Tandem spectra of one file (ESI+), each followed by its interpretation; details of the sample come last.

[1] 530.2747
113.0597 (473, C6H9O2+), 129.0546 (999, C6H9O3+), 135.0803 (55, C9H11O+), 191.1066 (25), 235.1329 (47, C14H19O3+), 263.1277 (205, C15H19O4+), 291.1588 (97, C17H23O4+)
Ion C29H40NO8+, likely [M+NH4]+ of C29H36O8; structure open. Class: Benzene and substituted derivatives. Retention 5.6 min.

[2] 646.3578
113.0597 (999, C6H9O2+), 121.1012 (62, C9H13+), 127.0754 (66, C7H11O2+), 134.0601 (46, C8H8NO+), 152.0707 (155, C8H10NO2+), 175.1482 (36), 180.1020 (391, C10H14NO2+), 191.1067 (37), 193.1588 (233, C13H21O+), 203.1433 (41, C14H19O+), 221.1538 (97, C14H21O2+), 249.1485 (49, C15H21O3+), 449.2535 (36), 646.3592 (62, C35H52NO10+ (precursor))
The ion is C35H52NO10+. Retention 5.8 min.

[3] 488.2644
87.0442 (723, C4H7O2+), 113.0597 (999, C6H9O2+), 135.0804 (43, C9H11O+), 221.1174 (105, C13H17O3+), 247.1328 (38), 265.1436 (28), 291.1589 (35)
Ion C27H38NO7+, likely [M+NH4]+ of C27H34O7; structure open. Class: Benzene and substituted derivatives. Retention 5.6 min.
Candidates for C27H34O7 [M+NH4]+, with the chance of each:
  C=C(C)C(=O)OCCOCCOc1ccc(C(C)(C)c2ccc(OCCOC(C)=O)cc2)cc1 (in silico) 23%
  other 77%

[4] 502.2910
88.0393 (29), 113.0597 (153, C6H9O2+), 121.0648 (38), 135.0804 (184, C9H11O+), 139.0753 (44, C8H11O2+), 161.0962 (35), 179.1066 (999, C11H15O2+), 213.1233 (659, C10H17N2O3+), 307.1647 (60, C16H23N2O4+), 347.1967 (43, C19H27N2O4+), 351.1916 (284, C18H27N2O5+), 485.2647 (373, C27H37N2O6+ (loss of NH3))
The ion is C27H40N3O6+. Class: Benzene and substituted derivatives. Retention 4.8 min.

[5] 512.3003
83.0857 (836, C6H11+), 111.0805 (269, C7H11O+), 113.0597 (999, C6H9O2+), 129.0910 (90, C7H13O2+), 155.1067 (163, C9H15O2+), 161.0962 (541, C11H13O+), 179.1067 (66, C11H15O2+), 233.1174 (82, C14H17O3+), 247.1325 (30), 309.2780 (26), 310.2824 (20), 495.2742 (103, C30H39O6+ (loss of NH3))
Ion C30H42NO6+, likely [M+NH4]+ of C30H38O6; structure open. Class: Benzene and substituted derivatives. Retention 6.5 min.
Candidates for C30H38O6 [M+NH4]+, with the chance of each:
  C=CC(=O)OCCCCCCOc1ccc(-c2ccc(OCCCCCCOC(=O)C=C)cc2)cc1 6%
  C=C(C)C(=O)OCCOc1ccc(C(C)(C)c2ccc(OCCOC(=O)C3CCCCC3)cc2)cc1 (in silico) 4%
  other 90%

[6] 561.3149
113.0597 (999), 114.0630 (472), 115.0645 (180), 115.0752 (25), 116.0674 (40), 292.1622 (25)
Unknown. Retention 6.0 min.

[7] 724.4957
87.0442 (458, C4H7O2+), 97.0650 (272, C6H9O+), 107.0854 (311, C8H11+), 115.0754 (537, C6H11O2+), 117.0911 (931, C6H13O2+), 125.0599 (384, C7H9O2+), 143.0704 (999, C7H11O3+), 163.0755 (444, C10H11O2+), 175.1331 (443, C9H19O3+), 183.1015 (334, C10H15O3+), 199.0965 (380, C10H15O4+), 337.2365 (311, C20H33O4+), 353.2328 (520, C20H33O5+), 355.2487 (299, C20H35O5+)
Ion C40H70NO10+, likely [M+NH4]+ of C40H66O10; structure open. Retention 7.3 min.

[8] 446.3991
113.0597 (63, C6H9O2+), 119.0854 (999, C9H11+), 135.0803 (368, C9H11O+), 150.8553 (50), 401.3425 (278, C27H45O2+ (loss of C2H7N)), 446.4032 (91, C29H52NO2+ (precursor))
The ion is C29H52NO2+. Retention 7.3 min.

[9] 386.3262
84.0443 (23), 102.0550 (21), 113.0601 (23), 116.0707 (789, C5H10NO2+), 121.0648 (88, C8H9O+), 133.0648 (174, C9H9O+), 134.0682 (115), 135.0806 (59, C9H11O+), 326.3053 (854, C20H40NO2+ (loss of C2H4O2)), 386.3267 (999, C22H44NO4+ (precursor))
The ion is C22H44NO4+. Retention 5.2 min.

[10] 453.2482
81.0701 (87, C6H9+), 83.0857 (43, C6H11+), 107.0856 (40, C8H11+), 109.0648 (62, C7H9O+), 109.1013 (111, C8H13+), 113.0597 (999, C6H9O2+), 123.1169 (416, C9H15+), 129.0547 (38), 133.1012 (44, C10H13+), 151.1119 (332, C10H15O+), 207.1380 (76, C13H19O2+), 235.1330 (320, C14H19O3+), 357.1547 (35), 453.2484 (163, C24H37O8+ (precursor))
The ion is C24H37O8+. Retention 5.5 min.

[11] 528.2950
99.0805 (354, C6H11O+), 113.0597 (999, C6H9O2+), 115.0391 (24), 127.0754 (874, C7H11O2+), 161.0961 (22), 171.1017 (107, C9H15O3+), 247.1329 (111, C15H19O3+), 249.1121 (22), 263.0467 (63), 319.1093 (108), 375.1723 (250), 431.2346 (94), 487.2967 (27)
Ion C30H42NO7+, likely [M+NH4]+ of C30H38O7; structure open. Class: Benzene and substituted derivatives. Retention 5.9 min.

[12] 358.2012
93.0699 (31, C7H9+), 97.0649 (106, C6H9O+), 107.0857 (48, C8H11+), 109.1014 (34, C8H13+), 121.1012 (90, C9H13+), 135.1168 (78, C10H15+), 150.0551 (193, C8H8NO2+), 178.0864 (603, C10H12NO2+), 181.1225 (48, C11H17O2+), 244.0969 (111, C14H14NO3+), 300.1953 (53, C19H26NO2+ (loss of C2H2O2)), 312.1598 (100, C19H22NO3+ (loss of C2H6O)), 328.1911 (30, C20H26NO3+ (loss of CH2O)), 358.2016 (999, C21H28NO4+ (precursor))
The ion is C21H28NO4+. Retention 5.5 min.

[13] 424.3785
85.1012 (75, C6H13+), 109.1012 (21), 111.1168 (703, C8H15+), 242.2841 (26), 378.3731 (645, C25H48NO+ (loss of CH2O2)), 406.3680 (999, C26H48NO2+ (loss of H2O)), 424.3784 (119, C26H50NO3+ (precursor))
Ion C26H50NO3+, likely [M+H]+ of C26H49NO3; structure open. Retention 6.8 min.
Candidates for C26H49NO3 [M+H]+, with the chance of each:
  CCCCCCCCCCCCCCCCNC(=O)C1CCC(C)(C(=O)O)C1(C)C (in silico) 14%
  other 86%

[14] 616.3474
113.0597 (999, C6H9O2+), 135.0802 (33), 161.0963 (26), 291.1588 (293, C17H23O4+), 335.1850 (108, C19H27O5+), 616.3484 (111, C34H50NO9+ (precursor))
Ion C34H50NO9+, likely [M+NH4]+ of C34H46O9; structure open. Class: Benzene and substituted derivatives. Retention 5.9 min.
Candidates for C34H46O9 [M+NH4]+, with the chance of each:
  C#CCOCCOCCOCCOc1ccc(C(C)(C)c2ccc(OCCOCCOCCOC(=O)C(=C)C)cc2)cc1 (in silico) 13%
  other 87%

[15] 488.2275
113.0598 (999, C6H9O2+), 123.0443 (25), 135.0805 (70, C9H11O+), 143.0704 (90, C7H11O3+), 157.0862 (30), 167.0705 (27), 173.0963 (91, C12H13O+), 179.1068 (201, C11H15O2+), 199.0963 (28), 235.0967 (415, C13H15O4+), 297.1336 (27)
Ion C26H34NO8+, likely [M+NH4]+ of C26H30O8; structure open. Class: Benzene and substituted derivatives. Retention 4.8 min.
Candidates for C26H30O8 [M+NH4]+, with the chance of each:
  C=C(C)C(=O)OCC(O)COc1ccc(C(C)(C)c2ccc(OCC3COC(=O)O3)cc2)cc1 (in silico) 22%
  other 78%

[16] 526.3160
107.0855 (114, C8H11+), 135.1171 (343, C10H15+), 146.0603 (108, C9H8NO+), 163.1120 (103, C11H15O+), 166.0865 (45, C9H12NO2+), 178.0859 (162, C10H12NO2+), 282.1497 (36), 300.1605 (41, C18H22NO3+), 300.1958 (82, C19H26NO2+), 328.1910 (378, C20H26NO3+), 340.1904 (165, C21H26NO3+), 356.1844 (252, C21H26NO4+), 508.3059 (999, C31H42NO5+ (loss of H2O)), 526.3146 (286, C31H44NO6+ (precursor))
The ion is C31H44NO6+. Retention 7.1 min.

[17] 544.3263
97.1012 (132, C7H13+), 113.0597 (999, C6H9O2+), 119.0855 (61, C9H11+), 125.0961 (297, C8H13O+), 127.0755 (62, C7H11O2+), 129.0909 (42, C7H13O2+), 135.0803 (36), 141.0909 (44, C8H13O2+), 161.0963 (69, C11H13O+), 169.1224 (119, C10H17O2+), 179.1066 (187, C11H15O2+), 187.1328 (83, C10H19O3+), 247.1328 (99, C15H19O3+), 509.2921 (28)
Ion C31H46NO7+, likely [M+NH4]+ of C31H42O7; structure open. Class: Benzene and substituted derivatives. Retention 6.3 min.

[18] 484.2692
83.0492 (454, C5H7O+), 113.0596 (999, C6H9O2+), 127.0753 (870, C7H11O2+), 135.0803 (21), 247.1327 (32), 261.1483 (33)
Ion C28H38NO6+, likely [M+NH4]+ of C28H34O6; structure open. Class: Benzene and substituted derivatives. Retention 6.1 min.
Candidates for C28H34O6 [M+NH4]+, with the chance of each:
  C=C(C)C(=O)OCCOc1ccc(C(C)(C)c2ccc(OCCOC(=O)C(C)=CC)cc2)cc1 (in silico) 19%
  other 81%

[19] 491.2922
109.0648 (30), 121.0649 (117, C8H9O+), 121.1011 (43, C9H13+), 149.0962 (530, C10H13O+), 205.1586 (102, C14H21O+), 267.0417 (505, C12H12O5P+), 271.1085 (88, C13H20O4P+), 310.2810 (32), 323.1042 (583, C16H20O5P+), 379.1672 (999, C20H28O5P+), 433.2683 (34), 435.2295 (997, C24H36O5P+ (loss of C4H8)), 447.3478 (32), 491.2947 (297, C28H44O5P+ (precursor))
Ion C28H44O5P+, likely [M+H]+ of C28H43O5P; structure open. Retention 6.7 min.

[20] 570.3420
97.1012 (204, C7H13+), 113.0597 (999, C6H9O2+), 125.0961 (86, C8H13O+), 135.0803 (24), 143.1067 (45, C8H15O2+), 161.0961 (568, C11H13O+), 169.1223 (134, C10H17O2+), 179.1067 (47, C11H15O2+), 205.1223 (33), 291.1587 (32), 411.2166 (139, C25H31O5+), 553.3159 (25)
Best ion formula, uncertain: C33H48NO7+. Retention 6.6 min.

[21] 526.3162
97.1013 (544, C7H13+), 113.0598 (999, C6H9O2+), 125.0962 (192, C8H13O+), 143.1068 (264, C8H15O2+), 161.0963 (689, C11H13O+), 169.1224 (39), 179.1065 (27), 233.1173 (102, C14H17O3+), 509.2900 (191, C31H41O6+ (loss of NH3))
Ion C31H44NO6+, likely [M+NH4]+ of C31H40O6; structure open. Class: Benzene and substituted derivatives. Retention 6.7 min.

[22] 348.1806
99.0441 (999, C5H7O2+), 121.0649 (69, C8H9O+), 123.1172 (21), 149.0597 (24), 193.0861 (110, C11H13O3+), 202.1067 (28), 237.1124 (130, C13H17O4+), 255.2315 (44), 298.2371 (56), 312.2902 (28), 331.1540 (33)
Ion C19H26NO5+, likely [M+NH4]+ of C19H22O5; structure open. Retention 4.9 min.
Candidates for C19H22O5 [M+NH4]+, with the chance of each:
  O=C(CCOCCOc1ccccc1)OCCOc1ccccc1 (in silico) 18%
  other 82%

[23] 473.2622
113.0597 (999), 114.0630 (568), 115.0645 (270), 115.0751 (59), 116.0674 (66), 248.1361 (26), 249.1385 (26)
Unassigned. Retention 6.1 min.

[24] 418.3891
81.0700 (96, C6H9+), 83.0855 (229, C6H11+), 89.0599 (999), 95.0855 (99, C7H11+), 97.1011 (343, C7H13+), 107.0703 (93, C4H11O3+), 111.1169 (116, C8H15+), 123.1164 (57, C9H15+), 125.1319 (62, C9H17+), 133.0859 (312), 151.0966 (900, C6H15O4+), 234.8127 (50), 401.3599 (88)
Ion C24H52NO4+, likely [M+NH4]+ of C24H48O4; structure open. Class: Organooxygen compounds. Retention 7.1 min.
Candidates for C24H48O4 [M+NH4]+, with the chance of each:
  2-[2-[2-[(Z)-octadec-9-enoxy]ethoxy]ethoxy]ethanol, CCCCCCCCC=CCCCCCCCCOCCOCCOCCO 44%
  other 56%

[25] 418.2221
107.0491 (51, C7H7O+), 119.0855 (20), 129.0546 (327, C6H9O3+), 135.0804 (699, C9H11O+), 179.1066 (999, C11H15O2+), 191.1066 (34), 235.1329 (84, C14H19O3+), 263.1276 (78, C15H19O4+), 327.1589 (160, C20H23O4+ (loss of C3H9NO2)), 355.1905 (23)
The ion is C23H32NO6+. Class: Benzene and substituted derivatives. Retention 4.5 min.

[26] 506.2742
89.0598 (32), 101.0597 (49, C5H9O2+), 113.0597 (420, C6H9O2+), 129.0546 (999, C6H9O3+), 135.0804 (303, C9H11O+), 151.0755 (72, C9H11O2+), 161.0962 (54, C11H13O+), 179.1067 (132, C11H15O2+), 223.1330 (280, C13H19O3+), 263.1277 (254, C15H19O4+), 267.1587 (61, C15H23O4+), 279.1590 (45, C16H23O4+), 307.1535 (64, C17H23O5+), 438.1971 (64)
Ion C27H40NO8+, likely [M+NH4]+ of C27H36O8; structure open. Retention 4.5 min.

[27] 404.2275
113.0597 (999, C6H9O2+), 127.0754 (106, C7H11O2+), 171.1017 (21), 213.1123 (110, C11H17O4+)
Ion C19H34NO8+, likely [M+NH4]+ of C19H30O8; structure open. Class: Carboxylic acids and derivatives. Retention 4.6 min.

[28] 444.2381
107.0492 (93, C7H7O+), 113.0598 (108, C6H9O2+), 131.0492 (158, C9H7O+), 135.0441 (404, C8H7O2+), 135.0805 (128, C9H11O+), 143.0704 (999, C7H11O3+), 145.0649 (398, C10H9O+), 145.1012 (107, C11H13+), 147.0805 (321, C10H11O+), 158.0727 (117, C11H10O+•), 173.0962 (973, C12H13O+), 191.1067 (508, C12H15O2+), 277.1433 (210, C16H21O4+), 416.1741 (98)
Ion C25H34NO6+, likely [M+NH4]+ of C25H30O6; structure open. Class: Benzene and substituted derivatives. Retention 5.1 min.
Candidates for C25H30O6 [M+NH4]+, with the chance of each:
  C=C(C)C(=O)OCC(O)COc1ccc(C(C)(C)c2ccc(OCC3CO3)cc2)cc1 49%
  other 51%

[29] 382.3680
81.0701 (515, C6H9+), 83.0858 (615, C6H11+), 85.1012 (243, C6H13+), 95.0856 (549, C7H11+), 97.1012 (999, C7H13+), 109.1012 (342, C8H13+), 111.1168 (513, C8H15+), 116.0705 (193, C5H10NO2+), 125.1325 (233, C9H17+), 131.0703 (195), 135.1168 (197, C10H15+), 329.3217 (172, C24H41+ (loss of 2 H2O + NH3)), 347.3332 (329), 382.3724 (435, C24H48NO2+ (precursor))
The ion is C24H48NO2+. Retention 6.8 min.

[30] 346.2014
113.0597 (122, C6H9O2+), 146.0600 (65, C9H8NO+), 150.0550 (77, C8H8NO2+), 155.1067 (41, C9H15O2+), 166.0864 (31), 178.0863 (999, C10H12NO2+), 346.2015 (254, C20H28NO4+ (precursor))
The ion is C20H28NO4+. Class: Benzene and substituted derivatives. Retention 4.8 min.

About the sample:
Organism: Homo sapiens
Mass spectrometer: Q Exactive
Material: tooth powder
Clinical group: no disease reported
Method: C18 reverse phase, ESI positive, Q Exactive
Extract: methanol-water (1:1)
Study: phase2 1000 teeth
Tags: Teeth, Stains
